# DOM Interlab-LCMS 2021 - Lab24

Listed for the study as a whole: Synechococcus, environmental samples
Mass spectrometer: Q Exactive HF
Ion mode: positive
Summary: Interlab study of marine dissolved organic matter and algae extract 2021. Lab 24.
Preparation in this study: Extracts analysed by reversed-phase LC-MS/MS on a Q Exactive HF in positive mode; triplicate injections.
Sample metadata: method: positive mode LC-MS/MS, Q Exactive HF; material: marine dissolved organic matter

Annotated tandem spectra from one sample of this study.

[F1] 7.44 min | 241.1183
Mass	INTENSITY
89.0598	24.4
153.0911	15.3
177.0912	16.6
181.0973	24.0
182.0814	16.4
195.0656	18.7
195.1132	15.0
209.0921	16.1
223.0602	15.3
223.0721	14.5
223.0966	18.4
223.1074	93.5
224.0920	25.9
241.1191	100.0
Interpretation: Ion C11H17N2O4+, likely [M+H]+ of C11H16N2O4; structure open.
Assigned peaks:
- m/z 241.1191 C11H17N2O4+ precursor
- m/z 224.0920 C11H14NO4+ loss of NH3
- m/z 223.1074 C11H15N2O3+ loss of H2O
- m/z 209.0921 C10H13N2O3+ loss of CH4O
- m/z 195.1132 C10H15N2O2+ loss of CH2O2
- m/z 195.0656 C10H11O4+ loss of CH6N2
- m/z 182.0814 C9H12NO3+ loss of C2H5NO
- m/z 181.0973 C9H13N2O2+ loss of C2H4O2
- m/z 153.0911 C9H13O2+ loss of C2H4N2O2
- m/z 89.0598 C4H9O2+

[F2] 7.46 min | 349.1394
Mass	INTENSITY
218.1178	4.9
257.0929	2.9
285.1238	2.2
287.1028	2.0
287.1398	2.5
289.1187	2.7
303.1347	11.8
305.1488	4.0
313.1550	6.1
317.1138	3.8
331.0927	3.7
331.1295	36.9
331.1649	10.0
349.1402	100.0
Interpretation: Composition C17H21N2O6+; not identified further.
Assigned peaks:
- m/z 349.1402 C17H21N2O6+ precursor
- m/z 331.1295 C17H19N2O5+ loss of H2O
- m/z 317.1138 C16H17N2O5+ loss of CH4O
- m/z 303.1347 C16H19N2O4+ loss of CH2O2
- m/z 289.1187 C15H17N2O4+ loss of C2H4O2
- m/z 287.1398 C16H19N2O3+ loss of CH2O3
- m/z 287.1028 C15H15N2O4+ loss of C2H6O2
- m/z 285.1238 C16H17N2O3+ loss of CH2O2 + H2O
- m/z 257.0929 C14H13N2O3+ loss of C3H8O3
- m/z 218.1178 C13H16NO2+

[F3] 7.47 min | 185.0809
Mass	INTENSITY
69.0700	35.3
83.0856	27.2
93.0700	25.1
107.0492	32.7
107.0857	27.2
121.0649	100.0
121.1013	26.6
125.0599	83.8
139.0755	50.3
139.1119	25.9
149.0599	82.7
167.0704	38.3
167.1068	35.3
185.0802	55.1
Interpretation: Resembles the [M+H]+ spectrum of Hydroxyphenyllactic acid (O=C(O)C(O)Cc1ccc(O)cc1, m/z 183.0652); the precursor differs by +H2. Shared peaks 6, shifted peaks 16. Ion C9H13O4+, neutral C9H12O4. Most simply two more hydrogens (a reduced form), position undetermined. Treat the relationship as a lead only.
Assigned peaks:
- m/z 185.0802 C9H13O4+ precursor
- m/z 167.0704 C9H11O3+ loss of H2O
- m/z 149.0599 C9H9O2+ loss of 2 H2O
- m/z 139.0755 C8H11O2+ loss of CH2O2
- m/z 125.0599 C7H9O2+ loss of C2H4O2
- m/z 121.0649 C8H9O+ loss of CH2O2 + H2O
- m/z 107.0492 C7H7O+ loss of C2H6O3
- m/z 93.0700 C7H9+ loss of C2H4O4
- m/z 83.0856 C6H11+
- m/z 69.0700 C5H9+

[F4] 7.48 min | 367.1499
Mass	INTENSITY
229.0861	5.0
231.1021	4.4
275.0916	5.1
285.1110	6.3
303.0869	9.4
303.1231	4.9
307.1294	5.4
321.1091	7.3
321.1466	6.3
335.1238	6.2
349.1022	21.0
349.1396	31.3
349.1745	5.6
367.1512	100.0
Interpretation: Composition C17H23N2O7+; not identified further. This ion alone may not settle the call.
Assigned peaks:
- m/z 367.1512 C17H23N2O7+ precursor
- m/z 349.1396 C17H21N2O6+ loss of H2O
- m/z 335.1238 C16H19N2O6+ loss of CH4O
- m/z 321.1091 C15H17N2O6+ loss of C2H6O
- m/z 307.1294 C15H19N2O5+ loss of C2H4O2
- m/z 303.0869 C16H15O6+ loss of CH8N2O
- m/z 275.0916 C15H15O5+ loss of C2H8N2O2
- m/z 231.1021 C14H15O3+
- m/z 229.0861 C14H13O3+

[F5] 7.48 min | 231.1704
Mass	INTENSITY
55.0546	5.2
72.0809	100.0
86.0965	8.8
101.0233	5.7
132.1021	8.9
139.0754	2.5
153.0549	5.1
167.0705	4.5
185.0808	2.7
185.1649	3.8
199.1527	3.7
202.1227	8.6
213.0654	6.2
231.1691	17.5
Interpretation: Ion C11H23N2O3+, likely [M+H]+ of C11H22N2O3; structure open. Class: Carboxylic acids and derivatives.
Assigned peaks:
- m/z 231.1691 C11H23N2O3+ precursor
- m/z 132.1021 C6H14NO2+ loss of C5H9NO
- m/z 101.0233 C4H5O3+
- m/z 86.0965 C5H12N+
- m/z 72.0809 C4H10N+
- m/z 55.0546 C4H7+
Candidates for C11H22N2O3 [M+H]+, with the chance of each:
- Valylleucine, CC(C)CC(NC(=O)C(N)C(C)C)C(=O)O, p=0.08
- ValylIsoleucine, CCC(C)C(NC(=O)C(N)C(C)C)C(=O)O, p=0.05
- none of these, p=0.87

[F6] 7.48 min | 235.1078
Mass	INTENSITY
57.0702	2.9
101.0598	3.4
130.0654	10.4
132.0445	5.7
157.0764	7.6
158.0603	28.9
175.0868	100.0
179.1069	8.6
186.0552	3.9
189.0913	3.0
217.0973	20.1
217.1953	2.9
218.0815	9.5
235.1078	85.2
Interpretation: Composition C12H15N2O3+; not identified further.
Assigned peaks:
- m/z 235.1078 C12H15N2O3+ precursor
- m/z 218.0815 C12H12NO3+ loss of NH3
- m/z 217.0973 C12H13N2O2+ loss of H2O
- m/z 179.1069 C11H15O2+ loss of CN2O
- m/z 175.0868 C10H11N2O+ loss of C2H4O2
- m/z 158.0603 C10H8NO+ loss of C2H7NO2
- m/z 157.0764 C10H9N2+ loss of C2H6O3
- m/z 132.0445 C8H6NO+
- m/z 130.0654 C9H8N+

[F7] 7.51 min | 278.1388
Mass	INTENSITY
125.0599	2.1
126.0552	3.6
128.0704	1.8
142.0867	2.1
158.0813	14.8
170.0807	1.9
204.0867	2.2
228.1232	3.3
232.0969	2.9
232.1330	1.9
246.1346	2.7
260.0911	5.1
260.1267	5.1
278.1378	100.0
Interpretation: Composition C15H20NO4+; not identified further.
Assigned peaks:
- m/z 278.1378 C15H20NO4+ precursor
- m/z 232.1330 C14H18NO2+ loss of CH2O2
- m/z 232.0969 C13H14NO3+ loss of C2H6O
- m/z 228.1232 C11H18NO4+ loss of C4H2
- m/z 170.0807 C8H12NO3+
- m/z 158.0813 C7H12NO3+
- m/z 142.0867 C7H12NO2+
- m/z 128.0704 C6H10NO2+
- m/z 126.0552 C6H8NO2+
- m/z 125.0599 C7H9O2+

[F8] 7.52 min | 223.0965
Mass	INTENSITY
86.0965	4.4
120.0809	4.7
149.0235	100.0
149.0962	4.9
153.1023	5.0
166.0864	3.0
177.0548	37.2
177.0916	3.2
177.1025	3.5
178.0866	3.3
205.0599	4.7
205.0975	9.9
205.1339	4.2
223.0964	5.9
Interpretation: Ion C12H15O4+, likely [M+H]+ of C12H14O4; structure open.
Assigned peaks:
- m/z 223.0964 C12H15O4+ precursor
- m/z 177.0548 C10H9O3+ loss of C2H6O
- m/z 149.0962 C10H13O+ loss of C2H2O3
- m/z 149.0235 C8H5O3+ loss of C4H10O

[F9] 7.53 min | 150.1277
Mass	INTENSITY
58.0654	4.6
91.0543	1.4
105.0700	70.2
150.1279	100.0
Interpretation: Composition C10H16N+; not identified further. Class: Benzene and substituted derivatives.
Assigned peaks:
- m/z 150.1279 C10H16N+ precursor
- m/z 105.0700 C8H9+ loss of C2H7N
- m/z 58.0654 C3H8N+ loss of C7H8

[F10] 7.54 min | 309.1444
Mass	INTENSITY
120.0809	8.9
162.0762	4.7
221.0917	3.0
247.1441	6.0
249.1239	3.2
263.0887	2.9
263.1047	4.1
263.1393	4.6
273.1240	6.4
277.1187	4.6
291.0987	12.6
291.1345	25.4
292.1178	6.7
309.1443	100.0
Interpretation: Composition C15H21N2O5+; not identified further.
Assigned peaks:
- m/z 309.1443 C15H21N2O5+ precursor
- m/z 292.1178 C15H18NO5+ loss of NH3
- m/z 291.1345 C15H19N2O4+ loss of H2O
- m/z 277.1187 C14H17N2O4+ loss of CH4O
- m/z 273.1240 C15H17N2O3+ loss of 2 H2O
- m/z 263.1393 C14H19N2O3+ loss of CH2O2
- m/z 249.1239 C13H17N2O3+ loss of C2H4O2
- m/z 247.1441 C14H19N2O2+ loss of CH2O3
- m/z 221.0917 C11H13N2O3+ loss of C4H8O2
- m/z 162.0762 C6H12NO4+
- m/z 120.0809 C8H10N+

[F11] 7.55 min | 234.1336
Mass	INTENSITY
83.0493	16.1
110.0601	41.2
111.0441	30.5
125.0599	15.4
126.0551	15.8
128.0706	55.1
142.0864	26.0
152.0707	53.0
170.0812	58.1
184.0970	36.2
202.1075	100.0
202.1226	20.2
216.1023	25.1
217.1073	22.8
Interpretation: Ion C10H20NO5+, likely [M+H]+ of C10H19NO5; structure open. Class: Organooxygen compounds.
Assigned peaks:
- m/z 217.1073 C10H17O5+ loss of NH3
- m/z 202.1075 C9H16NO4+ loss of CH4O
- m/z 184.0970 C9H14NO3+ loss of CH6O2
- m/z 170.0812 C8H12NO3+ loss of C2H8O2
- m/z 152.0707 C8H10NO2+ loss of C2H10O3
- m/z 142.0864 C7H12NO2+ loss of C3H8O3
- m/z 128.0706 C6H10NO2+
- m/z 126.0551 C6H8NO2+
- m/z 125.0599 C7H9O2+
- m/z 111.0441 C6H7O2+
- m/z 110.0601 C6H8NO+
- m/z 83.0493 C5H7O+

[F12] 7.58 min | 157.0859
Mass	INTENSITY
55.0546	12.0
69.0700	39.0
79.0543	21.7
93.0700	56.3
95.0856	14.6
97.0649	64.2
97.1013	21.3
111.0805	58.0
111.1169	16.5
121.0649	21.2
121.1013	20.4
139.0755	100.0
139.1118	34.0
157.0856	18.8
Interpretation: Composition C8H13O3+; not identified further.
Assigned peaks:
- m/z 157.0856 C8H13O3+ precursor
- m/z 139.0755 C8H11O2+ loss of H2O
- m/z 121.0649 C8H9O+ loss of 2 H2O
- m/z 111.0805 C7H11O+ loss of CH2O2
- m/z 97.0649 C6H9O+ loss of C2H4O2
- m/z 95.0856 C7H11+ loss of CH2O3
- m/z 93.0700 C7H9+ loss of CH2O2 + H2O
- m/z 79.0543 C6H7+ loss of C2H6O3
- m/z 69.0700 C5H9+ loss of C3H4O3
- m/z 55.0546 C4H7+
